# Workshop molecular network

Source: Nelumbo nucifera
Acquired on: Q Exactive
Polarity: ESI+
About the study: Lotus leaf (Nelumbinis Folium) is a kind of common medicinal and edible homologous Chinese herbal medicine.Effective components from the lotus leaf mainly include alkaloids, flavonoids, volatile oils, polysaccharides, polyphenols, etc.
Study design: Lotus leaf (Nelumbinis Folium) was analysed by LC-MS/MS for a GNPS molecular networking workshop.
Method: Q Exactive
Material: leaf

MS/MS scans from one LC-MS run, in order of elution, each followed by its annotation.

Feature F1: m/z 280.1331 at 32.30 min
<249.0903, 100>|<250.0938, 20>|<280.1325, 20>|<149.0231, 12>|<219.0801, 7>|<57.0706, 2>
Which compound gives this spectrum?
The ion is C18H18NO2+. Class: Aporphines. Estimated probability 1.00.
Peak assignments: m/z 219.0801 C16H11O+ (C2H7NO lost); m/z 249.0903 C17H13O2+ (CH5N lost); m/z 280.1325 precursor

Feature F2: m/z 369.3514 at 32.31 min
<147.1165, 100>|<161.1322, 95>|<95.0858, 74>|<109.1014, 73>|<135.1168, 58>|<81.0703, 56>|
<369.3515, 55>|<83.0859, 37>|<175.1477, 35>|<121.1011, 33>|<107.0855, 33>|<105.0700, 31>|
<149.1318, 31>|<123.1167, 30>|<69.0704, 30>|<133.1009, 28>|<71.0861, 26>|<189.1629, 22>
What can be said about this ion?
The ion is C27H45+. Class: Steroids and steroid derivatives. Estimated probability 1.00.
Peak assignments: m/z 69.0704 C5H9+; m/z 71.0861 C5H11+; m/z 81.0703 C6H9+; m/z 83.0859 C6H11+; m/z 95.0858 C7H11+; m/z 105.0700 C8H9+; m/z 107.0855 C8H11+; m/z 109.1014 C8H13+; m/z 121.1011 C9H13+; m/z 123.1167 C9H15+; m/z 133.1009 C10H13+; m/z 135.1168 C10H15+; m/z 147.1165 C11H15+; m/z 149.1318 C11H17+; m/z 161.1322 C12H17+; m/z 175.1477 C13H19+; m/z 369.3515 precursor

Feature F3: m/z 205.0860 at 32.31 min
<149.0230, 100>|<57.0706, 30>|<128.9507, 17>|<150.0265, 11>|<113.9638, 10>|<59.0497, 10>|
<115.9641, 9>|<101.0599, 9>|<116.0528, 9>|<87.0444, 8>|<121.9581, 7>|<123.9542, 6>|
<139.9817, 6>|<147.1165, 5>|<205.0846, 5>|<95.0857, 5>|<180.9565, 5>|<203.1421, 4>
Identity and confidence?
The ion is C12H13O3+. Estimated probability 0.94.
Peak assignments: m/z 57.0706 C4H9+; m/z 59.0497 C3H7O+; m/z 87.0444 C4H7O2+; m/z 101.0599 C5H9O2+; m/z 149.0230 C8H5O3+ (C4H8 lost); m/z 205.0846 precursor
Ranked candidates for C12H14O4 [M+H-H2O]+: Diethyl phthalate, CCOC(=O)c1ccccc1C(=O)OCC: 0.25; Monobutyl phthalate, CCCCOC(=O)c1ccccc1C(=O)O: 0.11; not listed: 0.64

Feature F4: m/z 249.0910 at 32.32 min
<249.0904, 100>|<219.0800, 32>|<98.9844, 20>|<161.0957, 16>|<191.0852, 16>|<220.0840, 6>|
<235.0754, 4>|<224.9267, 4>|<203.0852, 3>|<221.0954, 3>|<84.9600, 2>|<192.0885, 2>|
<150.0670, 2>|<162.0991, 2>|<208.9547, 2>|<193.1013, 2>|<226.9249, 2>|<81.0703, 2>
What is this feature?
The ion is C17H13O2+. May be an in-source fragment. Estimated probability 1.00.
Peak assignments: m/z 191.0852 C15H11+ (C2H2O2 lost); m/z 193.1013 C15H13+ (C2O2 lost); m/z 203.0852 C16H11+ (CH2O2 lost); m/z 219.0800 C16H11O+ (CH2O lost); m/z 221.0954 C16H13O+ (CO lost); m/z 235.0754 C16H11O2+ (CH2 lost); m/z 249.0904 precursor

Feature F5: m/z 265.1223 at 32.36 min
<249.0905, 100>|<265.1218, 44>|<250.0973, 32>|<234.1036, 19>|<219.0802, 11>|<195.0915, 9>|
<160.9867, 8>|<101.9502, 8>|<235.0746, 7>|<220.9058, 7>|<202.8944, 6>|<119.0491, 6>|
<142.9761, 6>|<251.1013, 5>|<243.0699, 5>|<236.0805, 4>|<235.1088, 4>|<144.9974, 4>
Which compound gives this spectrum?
The ion is C18H17O2+. May be an in-source fragment. Estimated probability 0.99.
Peak assignments: m/z 119.0491 C8H7O+; m/z 219.0802 C16H11O+ (C2H6O lost); m/z 234.1036 C17H14O+•; m/z 235.0746 C16H11O2+ (C2H6 lost); m/z 249.0905 C17H13O2+ (CH4 lost); m/z 265.1218 precursor

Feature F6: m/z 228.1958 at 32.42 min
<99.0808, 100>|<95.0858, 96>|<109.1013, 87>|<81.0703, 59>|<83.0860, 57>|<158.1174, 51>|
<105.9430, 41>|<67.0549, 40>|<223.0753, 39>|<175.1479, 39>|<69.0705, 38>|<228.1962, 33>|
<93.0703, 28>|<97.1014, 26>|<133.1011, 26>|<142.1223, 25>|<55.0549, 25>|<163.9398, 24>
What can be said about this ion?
The ion is C13H26NO2+. Estimated probability 1.00.
Peak assignments: m/z 55.0549 C4H7+; m/z 67.0549 C5H7+; m/z 69.0705 C5H9+; m/z 81.0703 C6H9+; m/z 83.0860 C6H11+; m/z 93.0703 C7H9+; m/z 95.0858 C7H11+; m/z 97.1014 C7H13+; m/z 99.0808 C6H11O+; m/z 109.1013 C8H13+; m/z 133.1011 C10H13+ (C3H13NO2 lost); m/z 158.1174 C8H16NO2+ (C5H10 lost); m/z 175.1479 C13H19+ (2 H2O + NH3 lost); m/z 228.1962 precursor

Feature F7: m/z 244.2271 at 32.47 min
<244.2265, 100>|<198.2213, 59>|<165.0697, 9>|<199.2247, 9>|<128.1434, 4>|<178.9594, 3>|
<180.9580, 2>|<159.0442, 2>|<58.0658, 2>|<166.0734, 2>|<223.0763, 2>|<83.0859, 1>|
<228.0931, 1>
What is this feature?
Likely formula C14H29NO2 ([M+H]+, ion C14H30NO2+). Estimated probability 0.98.
Peak assignments: m/z 128.1434 C8H18N+; m/z 198.2213 C13H28N+ (CH2O2 lost); m/z 244.2265 precursor

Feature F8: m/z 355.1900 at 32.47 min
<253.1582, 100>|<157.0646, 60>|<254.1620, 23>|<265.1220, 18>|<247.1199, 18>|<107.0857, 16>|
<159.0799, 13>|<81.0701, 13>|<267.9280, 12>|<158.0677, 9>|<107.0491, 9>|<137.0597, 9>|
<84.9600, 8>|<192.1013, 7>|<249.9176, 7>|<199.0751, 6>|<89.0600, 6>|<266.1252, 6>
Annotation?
Likely formula C22H26O4 ([M+H]+, ion C22H27O4+). Class: Steroids and steroid derivatives. Estimated probability 0.94.
Peak assignments: m/z 81.0701 C6H9+; m/z 107.0491 C7H7O+; m/z 107.0857 C8H11+; m/z 137.0597 C8H9O2+; m/z 157.0646 C11H9O+; m/z 159.0799 C11H11O+; m/z 199.0751 C13H11O2+; m/z 253.1582 C18H21O+; m/z 265.1220 C18H17O2+ (C4H10O2 lost)
Ranked candidates for C22H26O4 [M+H]+: CC(=O)Oc1ccc2c(c1)CCC1C2=CCC2(C)C(OC(C)=O)CCC12: 0.22; not listed: 0.78

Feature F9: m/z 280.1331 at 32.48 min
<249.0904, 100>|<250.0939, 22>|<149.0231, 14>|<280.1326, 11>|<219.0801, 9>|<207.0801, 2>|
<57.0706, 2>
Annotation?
The ion is C18H18NO2+. Estimated probability 1.00.
Peak assignments: m/z 219.0801 C16H11O+ (C2H7NO lost); m/z 249.0904 C17H13O2+ (CH5N lost); m/z 280.1326 precursor

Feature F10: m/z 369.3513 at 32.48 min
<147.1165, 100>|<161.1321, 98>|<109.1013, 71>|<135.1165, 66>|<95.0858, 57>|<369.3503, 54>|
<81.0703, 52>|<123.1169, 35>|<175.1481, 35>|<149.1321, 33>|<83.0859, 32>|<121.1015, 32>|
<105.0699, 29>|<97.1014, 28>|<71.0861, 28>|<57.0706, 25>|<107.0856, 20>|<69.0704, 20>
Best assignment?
The ion is C27H45+. Class: Steroids and steroid derivatives. Estimated probability 1.00.
Peak assignments: m/z 57.0706 C4H9+; m/z 69.0704 C5H9+; m/z 71.0861 C5H11+; m/z 81.0703 C6H9+; m/z 83.0859 C6H11+; m/z 95.0858 C7H11+; m/z 97.1014 C7H13+; m/z 105.0699 C8H9+; m/z 107.0856 C8H11+; m/z 109.1013 C8H13+; m/z 121.1015 C9H13+; m/z 123.1169 C9H15+; m/z 135.1165 C10H15+; m/z 147.1165 C11H15+; m/z 149.1321 C11H17+; m/z 161.1321 C12H17+; m/z 175.1481 C13H19+; m/z 369.3503 precursor

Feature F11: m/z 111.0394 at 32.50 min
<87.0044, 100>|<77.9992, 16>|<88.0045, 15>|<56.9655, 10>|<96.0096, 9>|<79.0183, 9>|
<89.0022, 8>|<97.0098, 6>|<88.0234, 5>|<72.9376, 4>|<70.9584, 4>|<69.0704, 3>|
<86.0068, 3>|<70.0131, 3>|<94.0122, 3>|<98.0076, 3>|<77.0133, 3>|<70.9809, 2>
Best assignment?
No confident match or formula.

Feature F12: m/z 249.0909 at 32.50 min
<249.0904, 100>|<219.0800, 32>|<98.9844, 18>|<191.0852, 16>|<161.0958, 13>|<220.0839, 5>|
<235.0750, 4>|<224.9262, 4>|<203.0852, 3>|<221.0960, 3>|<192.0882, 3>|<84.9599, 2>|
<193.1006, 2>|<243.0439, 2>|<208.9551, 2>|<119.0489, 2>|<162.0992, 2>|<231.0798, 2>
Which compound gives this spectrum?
The ion is C17H13O2+. May be an in-source fragment. Estimated probability 1.00.
Peak assignments: m/z 119.0489 C8H7O+; m/z 191.0852 C15H11+ (C2H2O2 lost); m/z 193.1006 C15H13+ (C2O2 lost); m/z 203.0852 C16H11+ (CH2O2 lost); m/z 219.0800 C16H11O+ (CH2O lost); m/z 221.0960 C16H13O+ (CO lost); m/z 231.0798 C17H11O+ (H2O lost); m/z 235.0750 C16H11O2+ (CH2 lost); m/z 249.0904 precursor

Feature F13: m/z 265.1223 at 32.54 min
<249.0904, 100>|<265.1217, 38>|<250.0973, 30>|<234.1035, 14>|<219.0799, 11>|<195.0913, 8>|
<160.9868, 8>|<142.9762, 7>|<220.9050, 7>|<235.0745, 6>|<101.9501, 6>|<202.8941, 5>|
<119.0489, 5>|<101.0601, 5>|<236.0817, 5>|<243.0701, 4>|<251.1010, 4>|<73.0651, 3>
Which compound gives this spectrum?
The ion is C18H17O2+. May be an in-source fragment. Estimated probability 0.99.
Peak assignments: m/z 101.0601 C5H9O2+; m/z 119.0489 C8H7O+; m/z 219.0799 C16H11O+ (C2H6O lost); m/z 234.1035 C17H14O+•; m/z 249.0904 C17H13O2+ (CH4 lost); m/z 265.1217 precursor

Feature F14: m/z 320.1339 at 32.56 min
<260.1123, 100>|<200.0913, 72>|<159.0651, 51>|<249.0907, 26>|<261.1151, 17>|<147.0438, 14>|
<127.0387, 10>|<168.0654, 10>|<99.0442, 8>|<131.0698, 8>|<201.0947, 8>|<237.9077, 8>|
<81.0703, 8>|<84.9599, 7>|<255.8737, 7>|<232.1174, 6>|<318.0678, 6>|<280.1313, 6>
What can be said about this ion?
Likely formula C13H21NO8 ([M+H]+, ion C13H22NO8+). Estimated probability 0.97.
Peak assignments: m/z 81.0703 C6H9+; m/z 99.0442 C5H7O2+; m/z 127.0387 C6H7O3+; m/z 131.0698 C6H11O3+; m/z 147.0438 C9H7O2+; m/z 159.0651 C7H11O4+; m/z 168.0654 C8H10NO3+; m/z 200.0913 C9H14NO4+; m/z 232.1174 C10H18NO5+ (C3H4O3 lost); m/z 260.1123 C11H18NO6+ (C2H4O2 lost)

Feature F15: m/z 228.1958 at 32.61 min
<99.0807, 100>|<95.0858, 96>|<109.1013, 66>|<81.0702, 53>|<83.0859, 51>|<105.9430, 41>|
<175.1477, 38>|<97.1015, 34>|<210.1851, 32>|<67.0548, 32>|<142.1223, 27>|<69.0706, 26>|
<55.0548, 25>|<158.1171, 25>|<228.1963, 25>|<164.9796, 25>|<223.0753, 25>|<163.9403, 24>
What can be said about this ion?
The ion is C13H26NO2+. Estimated probability 1.00.
Peak assignments: m/z 55.0548 C4H7+; m/z 67.0548 C5H7+; m/z 69.0706 C5H9+; m/z 81.0702 C6H9+; m/z 83.0859 C6H11+; m/z 95.0858 C7H11+; m/z 97.1015 C7H13+; m/z 99.0807 C6H11O+; m/z 109.1013 C8H13+; m/z 158.1171 C8H16NO2+ (C5H10 lost); m/z 175.1477 C13H19+ (2 H2O + NH3 lost); m/z 210.1851 C13H24NO+ (H2O lost); m/z 228.1963 precursor

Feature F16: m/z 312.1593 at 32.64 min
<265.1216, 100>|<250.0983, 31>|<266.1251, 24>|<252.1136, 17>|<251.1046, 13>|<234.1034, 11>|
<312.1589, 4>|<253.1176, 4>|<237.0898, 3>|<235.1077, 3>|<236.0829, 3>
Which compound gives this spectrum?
The ion is C19H22NO3+. Estimated probability 1.00.
Peak assignments: m/z 234.1034 C17H14O+•; m/z 250.0983 C17H14O2+•; m/z 265.1216 C18H17O2+ (CH5NO lost); m/z 312.1589 precursor

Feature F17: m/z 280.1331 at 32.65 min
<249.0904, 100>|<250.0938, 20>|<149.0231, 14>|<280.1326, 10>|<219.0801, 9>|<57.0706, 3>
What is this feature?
The ion is C18H18NO2+. Class: Aporphines. Estimated probability 1.00.
Peak assignments: m/z 219.0801 C16H11O+ (C2H7NO lost); m/z 249.0904 C17H13O2+ (CH5N lost); m/z 280.1326 precursor

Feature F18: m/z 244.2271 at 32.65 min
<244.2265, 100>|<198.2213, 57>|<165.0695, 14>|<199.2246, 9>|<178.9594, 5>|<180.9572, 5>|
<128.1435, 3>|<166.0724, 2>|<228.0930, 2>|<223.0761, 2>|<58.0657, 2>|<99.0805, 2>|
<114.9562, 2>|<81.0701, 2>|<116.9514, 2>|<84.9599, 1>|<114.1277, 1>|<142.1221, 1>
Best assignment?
Likely formula C14H29NO2 ([M+H]+, ion C14H30NO2+). Estimated probability 0.99.
Peak assignments: m/z 128.1435 C8H18N+; m/z 198.2213 C13H28N+ (CH2O2 lost); m/z 244.2265 precursor

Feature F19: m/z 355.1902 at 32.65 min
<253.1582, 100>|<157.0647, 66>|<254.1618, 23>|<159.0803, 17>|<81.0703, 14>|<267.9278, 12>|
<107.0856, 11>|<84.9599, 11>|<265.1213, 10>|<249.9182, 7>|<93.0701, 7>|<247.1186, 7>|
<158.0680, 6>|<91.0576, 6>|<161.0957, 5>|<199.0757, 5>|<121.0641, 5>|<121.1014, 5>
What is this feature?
Likely formula C22H26O4 ([M+H]+, ion C22H27O4+). Class: Steroids and steroid derivatives. Estimated probability 0.95.
Peak assignments: m/z 81.0703 C6H9+; m/z 93.0701 C7H9+; m/z 107.0856 C8H11+; m/z 121.0641 C8H9O+; m/z 121.1014 C9H13+; m/z 157.0647 C11H9O+; m/z 159.0803 C11H11O+; m/z 161.0957 C11H13O+; m/z 199.0757 C13H11O2+; m/z 253.1582 C18H21O+
Ranked candidates for C22H26O4 [M+H]+: CC(=O)Oc1ccc2c(c1)CCC1C2=CCC2(C)C(OC(C)=O)CCC12: 0.22; not listed: 0.78

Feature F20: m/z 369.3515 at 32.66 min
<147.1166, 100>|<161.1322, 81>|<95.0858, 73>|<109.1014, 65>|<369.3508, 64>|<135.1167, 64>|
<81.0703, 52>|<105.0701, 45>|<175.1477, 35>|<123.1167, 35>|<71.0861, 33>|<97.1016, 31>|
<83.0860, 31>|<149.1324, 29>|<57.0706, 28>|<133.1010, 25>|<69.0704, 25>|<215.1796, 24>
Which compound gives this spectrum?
The ion is C27H45+. Class: Steroids and steroid derivatives. Estimated probability 1.00.
Peak assignments: m/z 57.0706 C4H9+; m/z 69.0704 C5H9+; m/z 71.0861 C5H11+; m/z 81.0703 C6H9+; m/z 83.0860 C6H11+; m/z 95.0858 C7H11+; m/z 97.1016 C7H13+; m/z 105.0701 C8H9+; m/z 109.1014 C8H13+; m/z 123.1167 C9H15+; m/z 133.1010 C10H13+; m/z 135.1167 C10H15+; m/z 147.1166 C11H15+; m/z 149.1324 C11H17+; m/z 161.1322 C12H17+; m/z 175.1477 C13H19+; m/z 215.1796 C16H23+; m/z 369.3508 precursor

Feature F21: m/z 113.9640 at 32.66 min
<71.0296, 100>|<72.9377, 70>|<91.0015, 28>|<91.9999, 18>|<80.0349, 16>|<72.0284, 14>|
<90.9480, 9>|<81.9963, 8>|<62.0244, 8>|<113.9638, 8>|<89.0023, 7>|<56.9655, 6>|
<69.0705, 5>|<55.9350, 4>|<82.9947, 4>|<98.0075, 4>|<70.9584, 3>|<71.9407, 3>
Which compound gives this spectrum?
Unknown.

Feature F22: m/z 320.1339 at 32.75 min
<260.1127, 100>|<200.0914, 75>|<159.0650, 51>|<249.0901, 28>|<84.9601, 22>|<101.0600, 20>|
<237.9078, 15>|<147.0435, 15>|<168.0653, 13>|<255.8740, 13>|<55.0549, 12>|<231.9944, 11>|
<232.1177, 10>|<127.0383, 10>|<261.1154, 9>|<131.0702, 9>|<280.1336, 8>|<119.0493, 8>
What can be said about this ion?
Likely formula C13H21NO8 ([M+H]+, ion C13H22NO8+). Estimated probability 0.97.
Peak assignments: m/z 55.0549 C4H7+; m/z 101.0600 C5H9O2+; m/z 119.0493 C8H7O+; m/z 127.0383 C6H7O3+; m/z 131.0702 C6H11O3+; m/z 147.0435 C9H7O2+; m/z 159.0650 C7H11O4+; m/z 168.0653 C8H10NO3+; m/z 200.0914 C9H14NO4+; m/z 232.1177 C10H18NO5+ (C3H4O3 lost); m/z 260.1127 C11H18NO6+ (C2H4O2 lost)

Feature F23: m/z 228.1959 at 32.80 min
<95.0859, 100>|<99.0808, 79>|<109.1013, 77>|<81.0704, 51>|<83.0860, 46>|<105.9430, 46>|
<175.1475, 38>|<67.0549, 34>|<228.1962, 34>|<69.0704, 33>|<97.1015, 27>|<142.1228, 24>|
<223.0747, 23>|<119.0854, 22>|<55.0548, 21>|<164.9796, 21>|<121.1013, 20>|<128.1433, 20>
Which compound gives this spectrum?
The ion is C13H26NO2+. Estimated probability 1.00.
Peak assignments: m/z 55.0548 C4H7+; m/z 67.0549 C5H7+; m/z 69.0704 C5H9+; m/z 81.0704 C6H9+; m/z 83.0860 C6H11+; m/z 95.0859 C7H11+; m/z 97.1015 C7H13+; m/z 99.0808 C6H11O+; m/z 109.1013 C8H13+; m/z 119.0854 C9H11+; m/z 121.1013 C9H13+; m/z 175.1475 C13H19+ (2 H2O + NH3 lost); m/z 228.1962 precursor

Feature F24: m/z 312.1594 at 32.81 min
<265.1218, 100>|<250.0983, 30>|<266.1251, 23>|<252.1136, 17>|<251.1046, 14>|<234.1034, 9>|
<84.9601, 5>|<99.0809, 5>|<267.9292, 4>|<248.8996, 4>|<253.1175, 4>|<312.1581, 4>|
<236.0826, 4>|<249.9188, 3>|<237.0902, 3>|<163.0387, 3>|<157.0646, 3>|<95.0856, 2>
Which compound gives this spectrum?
The ion is C19H22NO3+. Estimated probability 1.00.
Peak assignments: m/z 99.0809 C6H11O+; m/z 250.0983 C17H14O2+•; m/z 265.1218 C18H17O2+ (CH5NO lost)

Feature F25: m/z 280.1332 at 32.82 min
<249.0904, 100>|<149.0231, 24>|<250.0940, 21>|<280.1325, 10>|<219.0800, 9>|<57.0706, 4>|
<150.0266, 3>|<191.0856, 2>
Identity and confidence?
The ion is C18H18NO2+. Class: Aporphines. Estimated probability 1.00.
Peak assignments: m/z 57.0706 C4H9+; m/z 219.0800 C16H11O+ (C2H7NO lost); m/z 249.0904 C17H13O2+ (CH5N lost); m/z 280.1325 precursor

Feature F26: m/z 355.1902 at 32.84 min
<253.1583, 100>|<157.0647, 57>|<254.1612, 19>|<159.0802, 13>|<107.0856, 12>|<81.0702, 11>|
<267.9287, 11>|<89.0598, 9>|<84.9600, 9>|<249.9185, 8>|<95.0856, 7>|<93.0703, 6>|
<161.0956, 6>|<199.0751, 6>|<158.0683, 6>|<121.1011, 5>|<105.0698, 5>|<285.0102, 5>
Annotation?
Likely formula C22H26O4 ([M+H]+, ion C22H27O4+). Class: Steroids and steroid derivatives. Estimated probability 0.95.
Peak assignments: m/z 81.0702 C6H9+; m/z 93.0703 C7H9+; m/z 95.0856 C7H11+; m/z 105.0698 C8H9+; m/z 107.0856 C8H11+; m/z 121.1011 C9H13+; m/z 157.0647 C11H9O+; m/z 159.0802 C11H11O+; m/z 161.0956 C11H13O+; m/z 199.0751 C13H11O2+; m/z 253.1583 C18H21O+
Ranked candidates for C22H26O4 [M+H]+: CC(=O)Oc1ccc2c(c1)CCC1C2=CCC2(C)C(OC(C)=O)CCC12: 0.22; not listed: 0.78

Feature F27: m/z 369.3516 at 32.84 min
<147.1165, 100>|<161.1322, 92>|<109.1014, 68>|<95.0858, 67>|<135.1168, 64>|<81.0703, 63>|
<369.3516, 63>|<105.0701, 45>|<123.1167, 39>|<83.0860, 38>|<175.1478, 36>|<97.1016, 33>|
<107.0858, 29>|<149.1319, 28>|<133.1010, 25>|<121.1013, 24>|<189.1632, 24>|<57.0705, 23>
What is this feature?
The ion is C27H45+. Class: Steroids and steroid derivatives. Estimated probability 1.00.
Peak assignments: m/z 57.0705 C4H9+; m/z 81.0703 C6H9+; m/z 83.0860 C6H11+; m/z 95.0858 C7H11+; m/z 97.1016 C7H13+; m/z 105.0701 C8H9+; m/z 107.0858 C8H11+; m/z 109.1014 C8H13+; m/z 121.1013 C9H13+; m/z 123.1167 C9H15+; m/z 133.1010 C10H13+; m/z 135.1168 C10H15+; m/z 147.1165 C11H15+; m/z 149.1319 C11H17+; m/z 161.1322 C12H17+; m/z 175.1478 C13H19+; m/z 189.1632 C14H21+; m/z 369.3516 precursor

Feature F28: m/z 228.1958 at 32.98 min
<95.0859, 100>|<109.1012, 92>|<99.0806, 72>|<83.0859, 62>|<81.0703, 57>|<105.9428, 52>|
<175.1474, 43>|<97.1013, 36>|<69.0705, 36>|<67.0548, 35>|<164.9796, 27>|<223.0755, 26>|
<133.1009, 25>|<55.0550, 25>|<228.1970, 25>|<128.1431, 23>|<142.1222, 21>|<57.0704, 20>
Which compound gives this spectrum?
The ion is C13H26NO2+. Estimated probability 1.00.
Peak assignments: m/z 55.0550 C4H7+; m/z 57.0704 C4H9+; m/z 67.0548 C5H7+; m/z 69.0705 C5H9+; m/z 81.0703 C6H9+; m/z 83.0859 C6H11+; m/z 95.0859 C7H11+; m/z 97.1013 C7H13+; m/z 99.0806 C6H11O+; m/z 109.1012 C8H13+; m/z 133.1009 C10H13+ (C3H13NO2 lost); m/z 175.1474 C13H19+ (2 H2O + NH3 lost); m/z 228.1970 precursor

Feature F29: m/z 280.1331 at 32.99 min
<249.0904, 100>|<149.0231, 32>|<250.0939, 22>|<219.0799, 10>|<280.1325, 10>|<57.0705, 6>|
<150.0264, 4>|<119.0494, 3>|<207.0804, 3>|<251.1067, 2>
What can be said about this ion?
The ion is C18H18NO2+. Class: Aporphines. Estimated probability 1.00.
Peak assignments: m/z 57.0705 C4H9+; m/z 219.0799 C16H11O+ (C2H7NO lost); m/z 249.0904 C17H13O2+ (CH5N lost); m/z 280.1325 precursor
